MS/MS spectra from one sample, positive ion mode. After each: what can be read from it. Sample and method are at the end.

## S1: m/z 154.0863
above 30% of base peak: 67.0544 [C5H7+ (loss of C3H5NO2)] / 70.0652 [C4H8N+ (loss of C4H4O2)] / 113.9637 / 109.1012 / 72.9371 / 127.0866 | 10-30%: 81.0699 [C6H9+ (loss of C2H3NO2)] / 55.0546 [C4H7+ (loss of C4H5NO2)] / 95.0855 [C7H11+ (loss of CHNO2)] / 86.0964 / 82.0652 [C5H8N+ (loss of C3H4O2)] / 84.0808 [C5H10N+ (loss of C3H2O2)] / 84.0445 [C4H6NO+ (loss of C4H6O)] / 109.0649 [C7H9O+ (loss of CH3NO)] / 90.9477 / 86.0088 | below 10%: 99.0918 / 110.0600 [C6H8NO+ (loss of C2H4O)]
Ion formula C8H12NO2+; adduct and structure open. Retention 1.4 min.

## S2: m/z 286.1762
above 30% of base peak: 70.0652 [C4H8N+] / 173.0922 [C7H13N2O3+] | 10-30%: 86.0964 [C5H12N+] / 286.1765 [C13H24N3O4+ (precursor)] / 72.0808 / 116.0707 [C5H10NO2+] | below 10%: 240.1340 / 127.0866 [C6H11N2O+] / 127.0502 / 190.9888 / 99.0554 / 155.0819 [C7H11N2O2+] / 169.0973 / 110.0715 / 215.1390 / 141.1019 / 143.1183 / 187.1076
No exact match. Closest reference: diprotin A, CCC(C)C(N)C(=O)N1CCCC1C(=O)NC(C(=O)O)C(C)CC ([M+H]+ 342.2387), shifted by -56.0626 (-C4H8). Ion C13H24N3O4+, neutral C13H23N3O4. The formula is firmer than the structure. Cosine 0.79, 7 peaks. Retention 1.5 min.

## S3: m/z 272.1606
above 30% of base peak: 116.0707 [C5H10NO2+] / 70.0653 [C4H8N+] / 72.0809 [C4H10N+] / 129.1024 [C6H13N2O+] | 10-30%: 86.0965 [C5H12N+] / 127.0867 [C6H11N2O+] / 272.1642 / 155.0818 [C7H11N2O2+] | below 10%: 157.0976 [C7H13N2O2+] / 84.9598 / 215.1393 [C10H19N2O3+ (loss of C2H3NO)] / 84.0808 [C5H10N+] / 84.0444 / 175.1191
Likely formula C12H21N3O4 ([M+H]+, ion C12H22N3O4+). Retention 1.5 min.
Candidates for C12H21N3O4 [M+H]+, with the chance of each: Val-Gly-Pro, CC(C)C(N)C(=O)NCC(=O)N1CCCC1C(=O)O, p=0.18; Gly-Val-Pro, CC(C)C(NC(=O)CN)C(=O)N1CCCC1C(=O)O, p=0.07; other, p=0.75

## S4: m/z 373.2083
above 30% of base peak: 70.0653 [C4H8N+] / 215.1392 [C10H19N2O3+] | 10-30%: 355.2631 | below 10%: 60.0447 [C2H6NO+] / 184.0457 / 131.0813 [C5H11N2O2+] / 83.0605
Likely formula C16H28N4O6 ([M+H]+, ion C16H29N4O6+). Retention 1.6 min.
Candidates for C16H28N4O6 [M+H]+, with the chance of each: CC(NC(=O)C(N)CO)C(=O)N1CCCC1C(=O)NC(C(=O)O)C(C)C (in silico), p=0.06; CC(N)C(=O)NC(CO)C(=O)N1CCCC1C(=O)NC(C(=O)O)C(C)C (in silico), p=0.06; other, p=0.88

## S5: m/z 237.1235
above 30% of base peak: 120.0809 [C8H10N+] / 166.0864 [C9H12NO2+ (loss of C3H5NO)] / 177.0118 / 61.0109 | 10-30%: 152.0166 / 237.1248 [C12H17N2O3+ (precursor)] | below 10%: 70.0653 [C4H8N+] / 86.0966 [C5H12N+] / 131.0018 / 84.0808 [C5H10N+] / 191.1175 [C11H15N2O+ (loss of CH2O2)] / 86.0059 / 98.9754 / 56.9653 / 72.0808 [C4H10N+] / 81.0699 [C6H9+] / 69.0700 [C5H9+] / 149.0124
Likely formula C12H16N2O3 ([M+H]+, ion C12H17N2O3+). Class: Carboxylic acids and derivatives. Retention 1.9 min.
Candidates for C12H16N2O3 [M+H]+, with the chance of each: Ala-phe, CC(N)C(=O)NC(Cc1ccccc1)C(=O)O, p=0.29; beta-Ala-Phe, NCCC(=O)NC(Cc1ccccc1)C(=O)O, p=0.04; other, p=0.67

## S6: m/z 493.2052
above 30% of base peak: 274.1188 [C14H16N3O3+] / 132.0809 [C9H10N+] / 246.1238 [C13H16N3O2+] / 115.0502 [C4H7N2O2+] / 130.0652 [C9H8N+] / 187.0867 [C11H11N2O+] / 159.0915 [C10H11N2+] / 60.0447 [C2H6NO+] / 85.0397 [C3H5N2O+] | 10-30%: 170.0603 [C11H8NO+] / 158.0838 [C10H10N2+•] / 331.1397 / 145.0608 [C5H9N2O3+] / 169.0761 [C11H9N2+] / 202.0823 [C7H12N3O4+] / 183.0919 [C12H11N2+] / 214.0814 [C6H10N6O3+•] / 157.0613 [C6H9N2O3+]
Likely formula C21H28N6O8 ([M+H]+, ion C21H29N6O8+). Class: Polypeptides. Retention 1.9 min.
Candidates for C21H28N6O8 [M+H]+, with the chance of each: NC(CO)C(=O)NC(Cc1c[nH]c2ccccc12)C(=O)NCC(=O)NC(CO)C(=O)NCC(=O)O (in silico), p=0.06; NC(CO)C(=O)NC(Cc1c[nH]c2ccccc12)C(=O)NCC(=O)NCC(=O)NC(CO)C(=O)O (in silico), p=0.04; other, p=0.90

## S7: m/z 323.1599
above 30% of base peak: 144.0808 [C10H10N+] | 10-30%: 305.1495 [C16H21N2O4+ (loss of H2O)] / 323.1599 [C16H23N2O5+ (precursor)] / 185.1075 [C12H13N2+] | below 10%: 276.1233 [C15H18NO4+ (loss of CH5NO)] / 70.0652 [C4H8N+] / 288.1220 / 84.0446 [C4H6NO+] / 72.0809 [C4H10N+] / 156.0807 [C11H10N+] / 86.0963 [C5H12N+] / 174.0765 / 84.0809
Likely formula C16H22N2O5 ([M+H]+, ion C16H23N2O5+). Retention 2.0 min.
Candidates for C16H22N2O5 [M+H]+, with the chance of each: OCC1OC(O)C(NCCc2c[nH]c3ccccc23)C(O)C1O (in silico), p=0.07; NCCc1cn(C2OC(CO)C(O)C(O)C2O)c2ccccc12, p=0.06; OCC1OC(NCCc2c[nH]c3ccccc23)C(O)C(O)C1O (in silico), p=0.03; other, p=0.84

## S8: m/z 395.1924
above 30% of base peak: 72.0809 [C4H10N+] / 136.0759 [C8H10NO+] / 182.0813 [C9H12NO3+] / 239.1027 [C11H15N2O4+] | 10-30%: 296.1240 [C13H18N3O5+ (loss of C5H9NO)] / 165.0545 [C9H9O3+] / 395.1917 [C18H27N4O6+ (precursor)] / 120.0808 [C8H10N+] / 214.1190 [C9H16N3O3+] / 157.0973 [C7H13N2O2+] / 193.0971 [C10H13N2O2+] / 87.0553 [C3H7N2O+] / 55.0546 [C4H7+] | below 10%: 86.0965 [C5H12N+] / 123.0439 [C7H7O2+] / 311.1595 [C15H23N2O5+ (loss of C3H4N2O)] / 119.0494 [C8H7O+] / 129.1027 [C6H13N2O+]
Likely formula C18H26N4O6 ([M+H]+, ion C18H27N4O6+). Retention 2.0 min.
Candidates for C18H26N4O6 [M+H]+, with the chance of each: CC(C)C(N)C(=O)NCC(=O)NCC(=O)NC(Cc1ccc(O)cc1)C(=O)O (in silico), p=0.23; other, p=0.77

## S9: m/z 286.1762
above 30% of base peak: 70.0652 [C4H8N+] / 173.0921 [C7H13N2O3+] | 10-30%: 127.0866 [C6H11N2O+] / 86.0964 [C5H12N+] / 155.0815 [C7H11N2O2+] / 286.1762 [C13H24N3O4+ (precursor)] | below 10%: 229.1549 [C11H21N2O3+ (loss of C2H3NO)] / 72.0809 [C4H10N+] / 240.1344
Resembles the [M+H]+ spectrum of diprotin A (CCC(C)C(N)C(=O)N1CCCC1C(=O)NC(C(=O)O)C(C)CC, m/z 342.2387); the precursor differs by -C4H8. That gives C13H23N3O4 ([M+H]+). Treat the relationship as a lead only. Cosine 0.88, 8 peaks. Retention 2.0 min.

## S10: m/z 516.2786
above 30% of base peak: 84.0445 [C4H6NO+] / 129.0659 [C5H9N2O2+] / 83.0604 [C4H7N2+] | 10-30%: 128.0820 [C5H10N3O+] / 101.0711 [C4H9N2O+] / 498.2677 [C21H36N7O7+ (loss of H2O)] / 240.0979 [C10H14N3O4+] / 368.1563 [C15H22N5O6+] / 86.0964 [C5H12N+] / 239.1140 [C10H15N4O3+] / 242.1500 [C11H20N3O3+] / 70.0653 [C4H8N+] / 260.1608 [C11H22N3O4+] / 243.1341 [C11H19N2O4+] / 211.1189 [C9H15N4O2+] / 257.1248 [C10H17N4O4+] / 197.1286 [C10H17N2O2+] | below 10%: 146.0926 [C5H12N3O2+]
Likely formula C21H37N7O8 ([M+H]+, ion C21H38N7O8+). Retention 2.0 min.
Candidates for C21H37N7O8 [M+H]+, with the chance of each: CC(C)CC(NC(=O)C(CCC(N)=O)NC(=O)C(CCC(N)=O)NC(=O)C(N)CCC(N)=O)C(=O)O (in silico), p=0.07; CCC(C)C(NC(=O)C(CCC(N)=O)NC(=O)C(CCC(N)=O)NC(=O)C(N)CCC(N)=O)C(=O)O (in silico), p=0.05; other, p=0.88

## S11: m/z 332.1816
above 30% of base peak: 86.0964 [C5H12N+] / 72.0808 [C4H10N+] / 187.1078 [C8H15N2O3+] | 10-30%: 215.1027 [C9H15N2O4+] / 84.0444 [C4H6NO+] / 102.0550 [C4H8NO2+] / 132.1020 [C6H14NO2+] / 142.0863 [C7H12NO2+] / 201.0872 [C8H13N2O4+] / 173.0922 [C7H13N2O3+] / 127.0866 [C6H11N2O+] / 185.1650 [C10H21N2O+] / 155.0815 [C7H11N2O2+] | below 10%: 203.1390 [C9H19N2O3+] / 213.1599 [C11H21N2O2+] / 243.1339 [C11H19N2O4+ (loss of C3H7NO2)] / 88.0393 [C3H6NO2+] / 55.0546 [C4H7+]
Likely formula C14H25N3O6 ([M+H]+, ion C14H26N3O6+). Retention 2.1 min.

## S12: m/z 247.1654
above 30% of base peak: 86.0964 [C5H12N+] / 134.0812 [C5H12NO3+] | 10-30%: 116.0707 [C5H10NO2+] / 69.0700 [C5H9+] | below 10%: 74.0601 [C3H8NO+] / 56.0498 [C3H6N+] / 247.1653 [C11H23N2O4+ (precursor)] / 70.0652 [C4H8N+] / 229.1546 / 88.0393 / 132.1020
Likely formula C11H22N2O4 ([M+H]+, ion C11H23N2O4+). Class: Carboxylic acids and derivatives. Retention 2.1 min.
Candidates for C11H22N2O4 [M+H]+, with the chance of each: CCC(C)C(N)C(=O)NC(C(=O)OC)C(C)O (in silico), p=0.10; other, p=0.90

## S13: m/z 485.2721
above 30% of base peak: 70.0652 [C4H8N+] / 84.0444 [C4H6NO+] / 229.1546 [C11H21N2O3+] / 128.0818 [C5H10N3O+] / 129.0658 [C5H9N2O2+] | 10-30%: 257.1244 [C10H17N4O4+] / 83.0603 [C4H7N2+] / 101.0710 [C4H9N2O+] / 239.1140 [C10H15N4O3+] / 146.0924 [C5H12N3O2+] / 467.2615 [C21H35N6O6+ (loss of H2O)] / 244.1292 [C10H18N3O4+] | below 10%: 240.0981 [C10H14N3O4+] / 211.1190 [C9H15N4O2+] / 86.0964 [C5H12N+] / 110.0713 [C5H8N3+] / 187.1079 [C8H15N2O3+] / 56.0498
Likely formula C21H36N6O7 ([M+H]+, ion C21H37N6O7+). Retention 2.1 min.
Candidates for C21H36N6O7 [M+H]+, with the chance of each: CCC(C)C(NC(=O)C1CCCN1C(=O)C(CCC(N)=O)NC(=O)C(N)CCC(N)=O)C(=O)O (in silico), p=0.11; CC(C)CC(NC(=O)C1CCCN1C(=O)C(CCC(N)=O)NC(=O)C(N)CCC(N)=O)C(=O)O (in silico), p=0.06; other, p=0.83

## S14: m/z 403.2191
above 30% of base peak: 72.0809 [C4H10N+] | 10-30%: 86.0965 [C5H12N+] / 70.0653 [C4H8N+] / 229.1184 [C10H17N2O4+] / 84.0445 [C4H6NO+] / 102.0551 [C4H8NO2+] | below 10%: 201.1236 [C9H17N2O3+] / 286.1395 [C12H20N3O5+] / 203.1030 [C8H15N2O4+] / 55.0546 [C4H7+] / 173.0923 [C7H13N2O3+] / 118.0863 [C5H12NO2+] / 84.0809 [C5H10N+] / 189.1235 [C8H17N2O3+] / 201.0872 [C8H13N2O4+] / 403.2209 [C17H31N4O7+ (precursor)] / 187.1081 [C8H15N2O3+] / 187.0718 [C7H11N2O4+]
Likely formula C17H30N4O7 ([M+H]+, ion C17H31N4O7+). Retention 2.1 min.

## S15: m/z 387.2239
above 30% of base peak: 70.0652 [C4H8N+] / 203.1027 [C8H15N2O4+] | 10-30%: 86.0964 [C5H12N+] | below 10%: 157.1336 [C8H17N2O+] / 72.0808 [C4H10N+] / 187.1078 [C8H15N2O3+] / 387.2282 [C17H31N4O6+ (precursor)] / 116.0706 / 215.1391 / 155.0816
Likely formula C17H30N4O6 ([M+H]+, ion C17H31N4O6+). Class: Polypeptides. Retention 2.1 min.

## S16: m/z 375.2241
above 30% of base peak: 72.0808 [C4H10N+] / 86.0964 [C5H12N+] | 10-30%: 143.1180 [C7H15N2O+] / 205.1185 [C8H17N2O4+] / 375.2273 [C16H31N4O6+ (precursor)] / 84.0808 [C5H10N+] / 70.0652 [C4H8N+] | below 10%: 171.1128 [C8H15N2O2+] / 84.0444 [C4H6NO+] / 240.1344 [C11H18N3O3+] / 55.0546 [C4H7+] / 129.1022 [C6H13N2O+] / 217.1550 [C10H21N2O3+] / 270.1813 [C13H24N3O3+] / 117.1023 [C5H13N2O+] / 100.0757 [C5H10NO+] / 75.0554 [C2H7N2O+] / 244.0928 [C9H14N3O5+]
Ion formula C16H31N4O6+; adduct and structure open. Retention 2.1 min.

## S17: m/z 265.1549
above 30% of base peak: 177.0546 [C10H9O3+ (loss of C4H12N2)] / 145.0284 [C9H5O2+] / 120.0808 | 10-30%: 265.1547 [C14H21N2O3+ (precursor)] / 117.0335 [C8H5O+] | below 10%: 72.0808 [C4H10N+] / 248.1281 [C14H18NO3+ (loss of NH3)] / 149.0597 [C9H9O2+] / 122.0712 / 89.1073 [C4H13N2+] / 86.0964 / 70.0652 / 89.0385 [C7H5+]
Tentative: Feruloylputrescine (C14H20N2O3, [M+H]+), COc1cc(C=CC(=O)NCCCCN)ccc1O, or a close isomer. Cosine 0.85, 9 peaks. Retention 2.1 min.

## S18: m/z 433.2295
above 30% of base peak: 72.0808 [C4H10N+] | 10-30%: 217.0820 [C8H13N2O5+] / 217.1547 [C10H21N2O3+] / 86.0964 [C5H12N+] / 74.0601 [C3H8NO+] / 316.1503 [C13H22N3O6+] / 189.0871 [C7H13N2O4+] / 171.0765 [C7H11N2O3+] / 129.0659 [C5H9N2O2+] | below 10%: 70.0652 [C4H8N+] / 84.0444 [C4H6NO+] / 55.0546 [C4H7+] / 187.1078 [C8H15N2O3+] / 102.0550 [C4H8NO2+] / 101.0710 [C4H9N2O+] / 56.0498 [C3H6N+] / 145.0972 / 126.0550
Likely formula C18H32N4O8 ([M+H]+, ion C18H33N4O8+). Retention 2.1 min.
Candidates for C18H32N4O8 [M+H]+, with the chance of each: CC(C)C(NC(=O)C(NC(=O)C(CC(=O)O)NC(=O)C(N)C(C)O)C(C)C)C(=O)O (in silico), p=0.12; other, p=0.88

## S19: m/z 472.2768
above 30% of base peak: 70.0652 [C4H8N+] / 187.1077 [C8H15N2O3+] / 86.0964 [C5H12N+] | 10-30%: 173.0921 [C7H13N2O3+] | below 10%: 288.1553 [C12H22N3O5+] / 229.1547 [C11H21N2O3+] / 157.1335 [C8H17N2O+] / 74.0600 [C3H8NO+] / 185.1285 [C9H17N2O2+] / 84.0444 [C4H6NO+] / 270.1448 [C12H20N3O4+] / 454.2669 [C21H36N5O6+ (loss of H2O)] / 153.1022 / 181.0971 / 286.1760
Likely formula C21H37N5O7 ([M+H]+, ion C21H38N5O7+). Class: Polypeptides. Retention 2.2 min.

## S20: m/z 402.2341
above 30% of base peak: 72.0809 [C4H10N+] / 70.0653 [C4H8N+] / 86.0965 [C5H12N+] / 186.1239 [C8H16N3O2+] / 214.1189 [C9H16N3O3+] | 10-30%: 141.1023 [C7H13N2O+] / 127.0867 [C6H11N2O+] / 110.0713 [C5H8N3+] / 187.1079 [C8H15N2O3+] / 71.0686 / 189.1237 [C8H17N2O3+] / 84.0445 [C4H6NO+] / 169.0973 [C8H13N2O2+] / 129.1023 [C6H13N2O+] / 84.0809 [C5H10N+] | below 10%: 327.2028 [C15H27N4O4+ (loss of C2H5NO2)] / 215.1392 [C10H19N2O3+] / 87.0554 [C3H7N2O+]
Likely formula C17H31N5O6 ([M+H]+, ion C17H32N5O6+). Retention 2.2 min.

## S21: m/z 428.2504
above 30% of base peak: 70.0652 [C4H8N+] / 229.1548 [C11H21N2O3+] | 10-30%: 187.1078 [C8H15N2O3+] / 154.0975 [C7H12N3O+] / 83.0604 [C4H7N2+] / 84.0444 [C4H6NO+] | below 10%: 155.0815 [C7H11N2O2+] / 182.0927 [C8H12N3O2+] / 86.0964 [C5H12N+] / 410.2404 [C19H32N5O5+ (loss of H2O)] / 215.1391 [C10H19N2O3+] / 72.0808 [C4H10N+] / 101.0710 / 172.1080 / 110.0601 / 200.1031 / 127.0866 / 428.2495 [C19H34N5O6+ (precursor)]
Likely formula C19H33N5O6 ([M+H]+, ion C19H34N5O6+). Class: Polypeptides. Retention 2.2 min.

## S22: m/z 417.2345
above 30% of base peak: 70.0652 [C4H8N+] / 229.1548 [C11H21N2O3+] / 86.0964 [C5H12N+] / 72.0808 [C4H10N+] | 10-30%: 116.0706 [C5H10NO2+] | below 10%: 74.0601 [C3H8NO+] / 84.0444 [C4H6NO+] / 417.2388 [C18H33N4O7+ (precursor)] / 110.0713 [C5H8N3+] / 143.1179 [C7H15N2O+] / 84.0808 [C5H10N+] / 217.1181 [C9H17N2O4+] / 98.0601 / 201.1236 / 229.1176 / 102.0550 / 215.1389 / 161.0921
Likely formula C18H32N4O7 ([M+H]+, ion C18H33N4O7+). Retention 2.2 min.

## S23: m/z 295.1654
above 30% of base peak: 136.0758 [C8H10NO+] / 120.0808 [C8H10N+] / 86.0965 [C5H12N+] / 166.0863 [C9H12NO2+] / 84.0445 [C4H6NO+] | 10-30%: 91.0543 [C7H7+] / 119.0492 [C8H7O+] / 295.1652 [C15H23N2O4+ (precursor)] | below 10%: 84.0808 [C5H10N+] / 70.0652 [C4H8N+] / 72.0809 [C4H10N+] / 186.0916 / 103.0543 / 130.0501 / 232.0970 / 150.0774 / 278.1024 / 131.0493
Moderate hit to H-Tyr-Leu-OH, CC(C)CC(NC(=O)C(N)Cc1ccc(O)cc1)C(=O)O; C15H22N2O4 as [M+H]+. The formula is firmer than the structure. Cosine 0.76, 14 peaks. Retention 2.2 min.

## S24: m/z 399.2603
above 30% of base peak: 70.0652 [C4H8N+] / 187.1078 [C8H15N2O3+] | 10-30%: 86.0964 [C5H12N+] / 110.0713 [C5H8N3+] / 72.0808 [C4H10N+] | below 10%: 136.0619 / 250.0937 / 173.0922 [C7H13N2O3+] / 97.0285 [C5H5O2+] / 185.1652 [C10H21N2O+] / 167.0812 / 116.0707 / 156.0768 / 102.0551 / 284.1611 / 84.0808 / 84.0444 / 266.1505
Likely formula C19H34N4O5 ([M+H]+, ion C19H35N4O5+). Retention 2.2 min.
Candidates for C19H34N4O5 [M+H]+, with the chance of each: CC(C)CC(N)C(=O)NC(C(=O)N1CCCC1C(=O)NC(C)C(=O)O)C(C)C (in silico), p=0.06; CCC(C)C(N)C(=O)NC(C(=O)N1CCCC1C(=O)NC(C)C(=O)O)C(C)C (in silico), p=0.04; CCC(C)C(NC(=O)C(N)C(C)C)C(=O)N1CCCC1C(=O)NC(C)C(=O)O (in silico), p=0.04; other, p=0.86

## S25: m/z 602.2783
above 30% of base peak: 70.0652 [C4H8N+] / 229.1546 [C11H21N2O3+] | 10-30%: 127.0865 [C6H11N2O+] | below 10%: 286.1761 [C13H24N3O4+] / 86.0964 [C5H12N+] / 127.0502 [C5H7N2O2+] / 72.0808 [C4H10N+] / 155.0814 [C7H11N2O2+] / 60.0446 [C2H6NO+] / 115.0502 / 187.1077 / 145.0607 / 602.2726 [C24H40N7O11+ (precursor)] / 374.1301 / 88.0393
Likely formula C24H39N7O11 ([M+H]+, ion C24H40N7O11+). Class: Polypeptides. Retention 2.2 min.

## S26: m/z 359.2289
above 30% of base peak: 86.0964 [C5H12N+] | 10-30%: 242.1498 [C11H20N3O3+] / 72.0808 [C4H10N+] / 84.0444 [C4H6NO+] / 83.0603 [C4H7N2+] / 183.1128 [C9H15N2O2+] | below 10%: 228.1342 [C10H18N3O3+] / 132.1019 [C6H14NO2+] / 182.1288 [C9H16N3O+] / 131.1178 [C6H15N2O+] / 341.2181 [C16H29N4O4+ (loss of H2O)] / 70.0652 [C4H8N+] / 69.0699 [C5H9+] / 118.0862 [C5H12NO2+] / 101.0709 [C4H9N2O+] / 138.0913 / 225.1233 / 229.1182
Likely formula C16H30N4O5 ([M+H]+, ion C16H31N4O5+). Retention 2.2 min.
Candidates for C16H30N4O5 [M+H]+, with the chance of each: Ile-Gln-Val, CCC(C)C(N)C(=O)NC(CCC(N)=O)C(=O)NC(C(=O)O)C(C)C, p=0.19; Leu-Gln-Val, CC(C)CC(N)C(=O)NC(CCC(N)=O)C(=O)NC(C(=O)O)C(C)C, p=0.11; other, p=0.70

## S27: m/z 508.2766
above 30% of base peak: 86.0964 [C5H12N+] / 72.0808 [C4H10N+] / 185.1650 [C10H21N2O+] | 10-30%: 136.0758 [C8H10NO+] / 182.0813 [C9H12NO3+] / 213.1598 [C11H21N2O2+] / 296.1241 [C13H18N3O5+] / 70.0652 [C4H8N+] / 165.0547 [C9H9O3+] | below 10%: 508.2784 [C24H38N5O7+ (precursor)] / 69.0700 [C5H9+] / 270.1813 [C13H24N3O3+] / 239.1025 [C11H15N2O4+] / 395.1925 [C18H27N4O6+] / 327.2028 [C15H27N4O4+] / 193.0973 / 123.0440 / 157.0972
Likely formula C24H37N5O7 ([M+H]+, ion C24H38N5O7+). Class: Polypeptides. Retention 2.2 min.
Candidates for C24H37N5O7 [M+H]+, with the chance of each: CCC(C)C(N)C(=O)NC(C(=O)NCC(=O)NCC(=O)NC(Cc1ccc(O)cc1)C(=O)O)C(C)C (in silico), p=0.20; other, p=0.80

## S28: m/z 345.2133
above 30% of base peak: 72.0809 [C4H10N+] / 186.1239 [C8H16N3O2+] / 86.0965 [C5H12N+] / 214.1187 [C9H16N3O3+] | 10-30%: 141.1023 [C7H13N2O+] / 127.0867 [C6H11N2O+] / 70.0652 [C4H8N+] / 169.0973 [C8H13N2O2+] / 87.0553 [C3H7N2O+] | below 10%: 228.1344 [C10H18N3O3+] / 55.0546 [C4H7+] / 84.0808 [C5H10N+] / 98.0237 [C4H4NO2+] / 345.2155 [C15H29N4O5+ (precursor)] / 152.0707 [C8H10NO2+] / 200.1396 [C9H18N3O2+] / 132.1021 [C6H14NO2+] / 129.1023 [C6H13N2O+]
Likely formula C15H28N4O5 ([M+H]+, ion C15H29N4O5+). Retention 2.2 min.
Candidates for C15H28N4O5 [M+H]+, with the chance of each: Asn-Val-Ile, CCC(C)C(NC(=O)C(NC(=O)C(N)CC(N)=O)C(C)C)C(=O)O, p=0.11; Asn-Val-Leu, CC(C)CC(NC(=O)C(NC(=O)C(N)CC(N)=O)C(C)C)C(=O)O, p=0.05; other, p=0.84

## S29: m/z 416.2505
above 30% of base peak: 86.0964 [C5H12N+] / 70.0652 [C4H8N+] / 72.0808 [C4H10N+] / 110.0713 [C5H8N3+] | 10-30%: 84.0444 [C4H6NO+] / 84.0808 [C5H10N+] / 186.0875 [C7H12N3O3+] / 299.1715 [C13H23N4O4+] / 83.0604 [C4H7N2+] / 168.0767 [C7H10N3O2+] / 186.1236 [C8H16N3O2+] / 129.1022 [C6H13N2O+] / 143.1179 [C7H15N2O+] | below 10%: 398.2409 [C18H32N5O5+ (loss of H2O)] / 214.1183 [C9H16N3O3+] / 140.0818 [C6H10N3O+] / 235.1194 / 169.0610 [C7H9N2O3+]
Likely formula C18H33N5O6 ([M+H]+, ion C18H34N5O6+). Retention 2.2 min.

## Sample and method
Sample origin: Mus musculus
Instrument: Q Exactive
Treatment: Trypanosoma cruzi infection
Material: small intestine contents
Method: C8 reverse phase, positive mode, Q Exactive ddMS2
Time: 89 days post infection
Dataset: Mice GIMap Small-Intestine Positive
MassIVE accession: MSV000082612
